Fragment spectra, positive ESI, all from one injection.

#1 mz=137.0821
55.9060 4
56.9652 25
67.0545 10
69.0450 15 (C3H5N2+ loss of C3H4N2)
81.0700 34
91.0540 8
93.0445 8 (C5H5N2+ loss of CH4N2)
93.0703 5
95.0490 5
95.0855 33
96.0556 42 (C4H6N3+ loss of C2H3N)
108.0554 16 (C5H6N3+ loss of CH3N)
109.0642 7 (C5H7N3+•)
110.0714 23 (C5H8N3+ loss of HCN)
120.0556 15 (C6H6N3+ loss of NH3)
122.0359 4
122.0584 21 (C5H6N4+•)
137.0818 100 (precursor)
Annotation: Composition C6H9N4+; not identified further. tR 1.4 min.

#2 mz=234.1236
69.0450 3
96.0555 11 (C4H6N3+)
98.0712 1
110.0712 100 (C5H8N3+)
137.0595 1
151.0388 2
193.1195 2
219.1000 2
234.1235 45 (precursor)
Annotation: Composition C12H16N3O2+; not identified further. tR 1.4 min.

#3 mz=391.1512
60.0560 3
84.0557 5 (C3H6N3+)
96.0555 19 (C4H6N3+)
121.0507 11 (C5H5N4+)
148.0613 1
191.0671 1
199.0751 13 (C13H11O2+)
211.0752 6 (C14H11O2+)
294.1234 14 (C17H16N3O2+ loss of C3H3N3O)
301.1079 1
304.1076 3 (C18H14N3O2+ loss of C2H5N3O)
308.1028 1 (C17H14N3O3+ loss of C3H5N3)
319.1185 12 (C18H15N4O2+ loss of C2H4N2O)
321.1343 3 (C18H17N4O2+ loss of C2H2N2O)
332.1026 1
346.1299 3 (C19H16N5O2+ loss of CH3NO)
347.1118 1
348.1455 2 (C19H18N5O2+ loss of HNCO)
349.1291 9 (C19H17N4O3+ loss of CH2N2)
373.1421 2
374.1245 34 (C20H16N5O3+ loss of NH3)
391.1509 100 (precursor)
Annotation: Likely formula C20H18N6O3 ([M+H]+, ion C20H19N6O3+). tR 1.5 min.

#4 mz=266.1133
57.0452 13 (C2H5N2+)
74.0715 34
96.0554 2
112.0506 1
120.0809 1
121.0841 1
134.0598 1
135.0439 11 (C8H7O2+)
140.0691 4
147.0439 4 (C9H7O2+)
151.0386 1
164.0705 14 (C9H10NO2+)
165.0554 2
175.0388 58 (C10H7O3+ loss of C2H9N3O)
178.0859 5 (C10H12NO2+ loss of C2H4N2O2)
192.0654 6 (C10H10NO3+ loss of C2H6N2O)
194.0495 1
206.0810 40 (C11H12NO3+ loss of CH4N2O)
234.0877 2
248.1028 14 (C12H14N3O3+ loss of H2O)
252.0920 1
266.1133 100 (precursor)
Annotation: Likely formula C12H15N3O4 ([M+H]+, ion C12H16N3O4+). tR 1.5 min.

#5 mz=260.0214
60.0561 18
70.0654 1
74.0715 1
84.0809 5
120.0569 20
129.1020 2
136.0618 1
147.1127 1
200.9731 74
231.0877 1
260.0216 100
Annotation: Not annotated. tR 1.6 min.

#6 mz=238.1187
56.0500 1
60.0560 1
72.0559 4
84.0557 2
102.0662 1
131.0491 6 (C9H7O+)
135.0440 74 (C8H7O2+)
161.0597 12 (C10H9O2+ loss of CH7N3O)
178.0860 1
196.0968 6 (C10H14NO3+ loss of CH2N2)
220.1081 7 (C11H14N3O2+ loss of H2O)
238.1186 100 (precursor)
Annotation: Likely formula C11H15N3O3 ([M+H]+, ion C11H16N3O3+). Class: Benzodioxoles. tR 1.6 min.
Candidates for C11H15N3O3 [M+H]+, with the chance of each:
NC(N)=NCC(O)Cc1ccc2c(c1)OCO2 (in silico) 0.13
something else 0.87

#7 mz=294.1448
84.0555 3
96.0556 15 (C4H6N3+)
135.0439 100 (C8H7O2+)
136.0472 1
199.0750 6 (C13H11O2+ loss of CH9N3O2)
211.0752 10
276.8850 3
294.1480 39 (precursor)
Annotation: Tentative composition C14H20N3O4+. tR 1.7 min.

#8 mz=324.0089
98.9697 1
135.0439 8 (C8H7O2+)
136.0473 8
144.0589 3
202.0847 7
209.8995 1
216.0636 2
224.9662 5 (C8H6BrN2O+ loss of C3H5N3O)
228.0641 1
242.9760 26 (C8H8BrN2O2+ loss of C3H3N3)
245.0902 5
249.9609 3
252.9590 2
253.9925 26 (C9H9BrN3O+ loss of C2H2N2O)
264.9600 4
266.9880 3
270.9711 70
288.1659 1
294.9824 100 (C10H8BrN4O2+ loss of CH3N)
296.0134 3
306.9809 3
324.0091 37 (precursor)
Annotation: Likely formula C11H10BrN5O2 ([M+H]+, ion C11H11BrN5O2+). Class: Pyrroloazepines. tR 1.7 min.
Candidates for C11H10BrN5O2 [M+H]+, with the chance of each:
10Z-Hymenialdisine, NC1=NC(=O)C(=C2CCNC(=O)c3[nH]c(Br)cc32)N1 0.39
Nc1nc(O)c(C2=CCNC(=O)c3[nH]cc(Br)c32)[nH]1 0.12
something else 0.49

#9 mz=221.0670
57.0339 3 (C3H5O+)
58.0656 10
59.0733 4
60.0813 2
84.9598 3
96.0556 7 (C4H6N3+)
97.0591 3
105.0446 6 (C6H5N2+)
110.0713 1
121.0508 3
132.0555 16 (C7H6N3+ loss of C2H3NO3)
141.0482 3
153.0482 2
160.0505 49 (C8H6N3O+ loss of CH3NO2)
165.0404 9 (C6H5N4O2+ (piece *c1cnc2[nH]c(=O)[nH]c(=O)c2n1))
166.0245 2 (C6H4N3O3+ loss of C3H5N)
179.0558 2 (C7H7N4O2+ loss of C2H2O)
185.0454 4 (C9H5N4O+ loss of 2 H2O)
186.0296 23
203.0561 88 (C9H7N4O2+ loss of H2O)
204.0884 4
221.0668 100 (precursor)
Annotation: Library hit: 6-propionylpteridine-2,4(1H,3H)-dione; C9H8N4O3; [M+H]+; CCC(=O)c1cnc2[nH]c(=O)[nH]c(=O)c2n1. Isomers are not excluded. Compound class: Pteridines and derivatives. tR 1.7 min.

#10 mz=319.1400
70.0652 3
86.0962 5 (C5H12N+)
110.0713 7 (C5H8N3+)
129.1020 8 (C6H13N2O+)
135.0441 17 (C8H7O2+)
136.0617 6
137.0594 7 (C8H9O2+)
138.0663 23 (C6H8N3O+)
140.0811 16 (C6H10N3O+)
153.1134 4
154.0850 6
155.0517 4
179.0922 13 (C8H11N4O+)
197.1031 4 (C8H13N4O2+)
212.0819 9 (C12H10N3O+)
232.1077 11 (C12H14N3O2+ loss of C3H5NO2)
242.0921 100 (C13H12N3O2+ loss of C2H7NO2)
244.1087 16 (C13H14N3O2+ loss of C2H5NO2)
260.1032 7 (C13H14N3O3+ loss of C2H5NO)
270.0854 29
301.1294 55 (C15H17N4O3+ loss of H2O)
319.1401 59 (precursor)
Annotation: Likely formula C15H18N4O4 ([M+H]+, ion C15H19N4O4+). tR 1.7 min.

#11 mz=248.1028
58.0656 7 (C3H8N+)
70.0655 6 (C4H8N+)
84.0445 5 (C4H6NO+)
84.0807 10 (C5H10N+)
91.0544 6 (C7H7+)
110.0713 12 (C5H8N3+)
128.0456 21 (C4H6N3O2+)
129.1021 6
130.0497 5
135.0438 30 (C8H7O2+)
142.0610 26 (C5H8N3O2+)
164.0706 35 (C9H10NO2+ loss of C3H4N2O)
175.0389 8 (C10H7O3+ loss of C2H7N3)
203.0774 4
204.0003 10
205.0224 4
228.0128 24
230.0918 48 (C12H12N3O2+ loss of H2O)
230.1121 8
231.0976 8
239.0805 5
248.1026 100 (precursor)
Annotation: Composition C12H14N3O3+; not identified further. tR 1.7 min.

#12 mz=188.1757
55.0547 1
60.0561 2
69.0702 11 (C5H9+)
81.0447 1
84.0808 1
111.1167 3 (C8H15+ loss of CH7N3O)
126.1276 1
128.1433 9 (C8H18N+ loss of CH4N2O)
136.1115 1
146.1539 4 (C8H20NO+ loss of CH2N2)
153.1386 26 (C9H17N2+ loss of H2O + NH3)
170.1651 8 (C9H20N3+ loss of H2O)
188.1756 100 (precursor)
Annotation: Likely formula C9H21N3O ([M+H]+, ion C9H22N3O+). tR 1.8 min.

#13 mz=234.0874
69.0450 3
96.0555 12 (C4H6N3+)
98.0349 1
98.0712 1
106.0651 4
110.0712 100 (C5H8N3+)
121.0285 1
134.0598 5 (C8H8NO+)
135.0439 52 (C8H7O2+ loss of C3H5N3O)
137.0597 2
151.0389 1
164.0705 97 (C9H10NO2+ loss of C2H2N2O)
189.0659 3
193.1200 2
206.0921 10 (C10H12N3O2+ loss of CO)
216.0767 4
219.1001 1
234.0873 77 (precursor)
Annotation: Likely formula C11H11N3O3 ([M+H]+, ion C11H12N3O3+). tR 1.8 min.

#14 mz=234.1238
69.0450 3
96.0555 10 (C4H6N3+)
98.0349 1
98.0713 2
106.0649 3
110.0712 96 (C5H8N3+)
134.0601 4 (C8H8NO+)
135.0439 53 (C8H7O2+ loss of C4H9N3)
136.0617 1
137.0595 1
164.0705 100 (C9H10NO2+ loss of C3H6N2)
189.0656 3
193.1195 1
206.0925 11 (C10H12N3O2+ loss of C2H4)
216.0770 5
219.1001 2
234.1236 44 (precursor)
Annotation: Composition C12H16N3O2+; not identified further. tR 1.8 min.
Candidates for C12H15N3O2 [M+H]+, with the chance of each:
4-[(2-amino-1-methylimidazol-4-yl)methyl]-2-methoxyphenol, COc1cc(Cc2cn(C)c(N)n2)ccc1O 0.18
something else 0.82

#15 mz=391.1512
60.0560 3
84.0557 5 (C3H6N3+)
96.0556 19 (C4H6N3+)
121.0508 10 (C5H5N4+)
148.0615 1
191.0671 1
199.0752 13 (C13H11O2+)
211.0752 6 (C14H11O2+)
266.0807 1
294.1234 13 (C17H16N3O2+ loss of C3H3N3O)
304.1079 3 (C18H14N3O2+ loss of C2H5N3O)
308.1031 1
319.1186 11 (C18H15N4O2+ loss of C2H4N2O)
321.1346 3 (C18H17N4O2+ loss of C2H2N2O)
346.1296 3 (C19H16N5O2+ loss of CH3NO)
347.1134 1
348.1456 1
349.1291 7 (C19H17N4O3+ loss of CH2N2)
364.1414 1
373.1407 2 (C20H17N6O2+ loss of H2O)
374.1245 33 (C20H16N5O3+ loss of NH3)
391.1510 100 (precursor)
Annotation: Likely formula C20H18N6O3 ([M+H]+, ion C20H19N6O3+). tR 1.8 min.

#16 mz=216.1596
67.0546 9 (C5H7+)
69.0702 8 (C5H9+)
70.0654 3 (C4H8N+)
79.0544 11 (C6H7+)
81.0336 3 (C5H5O+)
81.0700 18 (C6H9+)
93.0699 13 (C7H9+)
95.0855 15 (C7H11+)
107.0491 4 (C7H7O+)
107.0854 5 (C8H11+)
119.0857 5 (C9H11+ loss of C2H11NO3)
121.1011 30 (C9H13+ loss of C2H9NO3)
135.1167 9 (C10H15+ loss of CH7NO3)
139.1117 8 (C9H15O+ loss of C2H7NO2)
145.1012 5 (C11H13+ loss of H9NO3)
154.1591 4 (C10H20N+ loss of CH2O3)
156.1381 4 (C9H18NO+ loss of C2H4O2)
163.1115 7 (C11H15O+ loss of 2 H2O + NH3)
180.1746 3
198.1486 20 (C11H20NO2+ loss of H2O)
198.1852 3
216.1595 100 (precursor)
Annotation: Likely formula C11H21NO3 ([M+H]+, ion C11H22NO3+). tR 1.9 min.

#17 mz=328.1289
84.0556 3
86.0963 1
96.0555 100 (C4H6N3+)
110.0712 8 (C5H8N3+)
116.0703 1
120.0555 21 (C6H6N3+)
135.0439 2
135.0663 5
138.0659 2
162.0773 7
212.0814 1
215.0678 2
227.0700 5 (C14H11O3+)
232.1075 2
242.0922 13 (C13H12N3O2+ loss of C4H6O2)
257.1030 2
260.1027 5 (C13H14N3O3+ loss of C4H4O)
284.1139 20
310.1183 14 (C17H16N3O3+ loss of H2O)
328.1324 16 (precursor)
Annotation: Tentative composition C17H18N3O4+. tR 1.9 min.

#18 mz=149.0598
65.0388 1
80.9316 2
81.0700 1
91.0542 40 (C7H7+ loss of C2H2O2)
93.0702 2 (C7H9+ loss of C2O2)
95.0490 2 (C6H7O+ loss of C3H2O)
105.0335 20 (C7H5O+ loss of C2H4O)
107.0491 1
107.0855 1
107.9505 2
107.9595 1
119.0490 33 (C8H7O+ loss of CH2O)
121.0284 3 (C7H5O2+ loss of C2H4)
121.0646 3 (C8H9O+ loss of CO)
121.1010 1
121.9579 4
125.9608 2
130.9575 1
130.9665 1
137.0596 12
139.9679 1
149.0596 100 (precursor)
Annotation: Composition C9H9O2+; not identified further. tR 2.0 min.

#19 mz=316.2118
62.0605 6 (C2H8NO+)
67.0545 1
70.0653 2
81.0700 6 (C6H9+)
84.0808 4 (C5H10N+)
86.0964 2
95.0855 1
102.0913 100 (C5H12NO+)
115.0388 3
123.1167 21 (C9H15+)
128.1066 4
129.1020 1
133.0493 1
184.1695 1
279.0888 2
316.2117 41 (precursor)
Annotation: Likely formula C16H29NO5 ([M+H]+, ion C16H30NO5+). Class: Fatty Acyls. tR 2.0 min.
Candidates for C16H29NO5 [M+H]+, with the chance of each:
COC(=O)CCC(=O)OCCN1C(C)(C)CC(O)CC1(C)C 0.11
CC1(C)CC(OC(=O)CCCC(=O)O)CC(C)(C)N1CCO (in silico) 0.03
COC(=O)CCC(=O)OC1CC(C)(C)N(CCO)C(C)(C)C1 (in silico) 0.03
something else 0.83

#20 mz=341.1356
70.0654 1
84.0444 2 (C4H6NO+)
84.0808 2 (C5H10N+)
110.0713 1
120.0555 6 (C6H6N3+)
129.1023 1
135.0442 3 (C8H7O2+)
135.0663 21 (C6H7N4+)
159.0440 1
160.0616 3 (C7H6N5+)
173.1286 1
212.0815 1
215.0815 1
219.0988 12 (C9H11N6O+)
242.0921 5 (C13H12N3O2+ loss of C3H5N3O)
257.1031 38 (C13H13N4O2+ loss of C3H4N2O)
260.1028 10 (C13H14N3O3+ loss of C3H3N3)
282.0977 2 (C14H12N5O2+ loss of C2H5NO)
310.0936 1
314.1248 1
324.1091 2 (C16H14N5O3+ loss of NH3)
341.1355 100 (precursor)
Annotation: Likely formula C16H16N6O3 ([M+H]+, ion C16H17N6O3+). Class: Carboxylic acids and derivatives. tR 2.0 min.
Candidates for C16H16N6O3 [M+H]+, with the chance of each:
clathridimine, CN1C(=N)NC(=Nc2nc(Cc3ccc4c(c3)OCO4)cn2C)C1=O 0.45
something else 0.55

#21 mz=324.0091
132.0679 5
174.0895 2
185.0589 2
190.0851 3
200.0693 4
201.0769 10 (C10H9N4O+)
202.0846 97 (C10H10N4O+•)
216.0645 6
224.9655 2
228.0640 11 (C11H8N4O2+•)
236.9657 6 (C9H6BrN2O+ loss of C2H5N3O)
242.9762 6 (C8H8BrN2O2+ loss of C3H3N3)
244.0825 3
245.0906 47 (C11H11N5O2+•)
252.9603 1
253.9920 5 (C9H9BrN3O+ loss of C2H2N2O)
264.9604 26 (C10H6BrN2O2+ loss of CH5N3)
270.9708 16 (C7H6BrN5O2+•)
281.0029 12 (C10H10BrN4O+ loss of HNCO)
294.9822 24 (C10H8BrN4O2+ loss of CH3N)
306.9822 22 (C11H8BrN4O2+ loss of NH3)
324.0088 100 (precursor)
Annotation: Likely formula C11H10BrN5O2 ([M+H]+, ion C11H11BrN5O2+). Class: Pyrroloazepines. tR 2.1 min.
Candidates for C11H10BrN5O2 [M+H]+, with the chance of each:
10Z-Hymenialdisine, NC1=NC(=O)C(=C2CCNC(=O)c3[nH]c(Br)cc32)N1 0.30
Nc1nc(O)c(C2=CCNC(=O)c3[nH]cc(Br)c32)[nH]1 0.19
something else 0.51

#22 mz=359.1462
110.0712 8 (C5H8N3+)
120.0555 6 (C6H6N3+)
135.0439 7 (C8H7O2+)
137.0821 50 (C6H9N4+)
149.0821 7 (C7H9N4+)
162.0773 2
232.1076 3
242.0923 3
257.1029 1
259.1188 100 (C13H15N4O2+)
260.1027 3
271.1188 30 (C14H15N4O2+ loss of C2H4N2O2)
273.1343 4 (C14H17N4O2+ loss of C2H2N2O2)
284.1140 21 (C14H14N5O2+ loss of C2H5NO2)
298.1297 15 (C15H16N5O2+ loss of CH3NO2)
315.1562 26 (C15H19N6O2+ loss of CO2)
Annotation: Composition C16H19N6O4+; not identified further. Another ion of the same compound would help confirm this. tR 2.1 min.

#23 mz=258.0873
67.0546 1
85.0284 1
96.0555 1
172.0866 1
174.0548 8 (C10H8NO2+ loss of C3H4N2O)
186.1490 2
188.0705 5 (C11H10NO2+ loss of C2H2N2O)
189.0658 3 (C10H9N2O2+ loss of C3H3NO)
190.0501 1
199.0527 2
200.0816 20 (C11H10N3O+ loss of C2H2O2)
202.0499 1
213.0688 1
217.0597 1
227.0457 1
228.0766 12 (C12H10N3O2+ loss of CH2O)
230.0922 6 (C12H12N3O2+ loss of CO)
240.1955 1
241.0604 2 (C13H9N2O3+ loss of NH3)
241.0845 3
243.0637 49 (C12H9N3O3+•)
258.0872 100 (precursor)
Annotation: Likely formula C13H11N3O3 ([M+H]+, ion C13H12N3O3+). tR 2.1 min.

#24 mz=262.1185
70.0654 1
110.0713 1
111.0792 1
112.0868 35 (C5H10N3+)
135.0440 2
136.0618 2
140.0817 83 (C6H10N3O+)
216.1129 1
244.0699 1
244.1079 24 (C13H14N3O2+ loss of H2O)
262.1185 100 (precursor)
Annotation: Composition C13H16N3O3+; not identified further. tR 2.1 min.

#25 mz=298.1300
57.0452 7 (C2H5N2+)
58.0656 1
70.0654 2 (C4H8N+)
84.0808 1
86.0967 1
95.0604 1
120.0556 50 (C6H6N3+)
122.0713 1
135.0439 5 (C8H7O2+)
136.0616 2 (C5H6N5+)
138.0660 4 (C6H8N3O+)
140.0816 4 (C6H10N3O+)
174.0550 1
176.0929 6 (C8H10N5+)
184.0870 1
185.0706 1
212.0818 3 (C12H10N3O+ loss of C3H6N2O)
215.0815 3 (C12H11N2O2+ loss of C3H5N3)
242.0922 15 (C13H12N3O2+ loss of C2H4N2)
260.1028 10
280.1909 1
298.1296 100 (precursor)
Annotation: Composition C15H16N5O2+; not identified further. Another ion of the same compound would help confirm this. tR 2.1 min.

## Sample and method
Source given for the study: environmental samples
Mass spectrometer: Q Exactive
Preparation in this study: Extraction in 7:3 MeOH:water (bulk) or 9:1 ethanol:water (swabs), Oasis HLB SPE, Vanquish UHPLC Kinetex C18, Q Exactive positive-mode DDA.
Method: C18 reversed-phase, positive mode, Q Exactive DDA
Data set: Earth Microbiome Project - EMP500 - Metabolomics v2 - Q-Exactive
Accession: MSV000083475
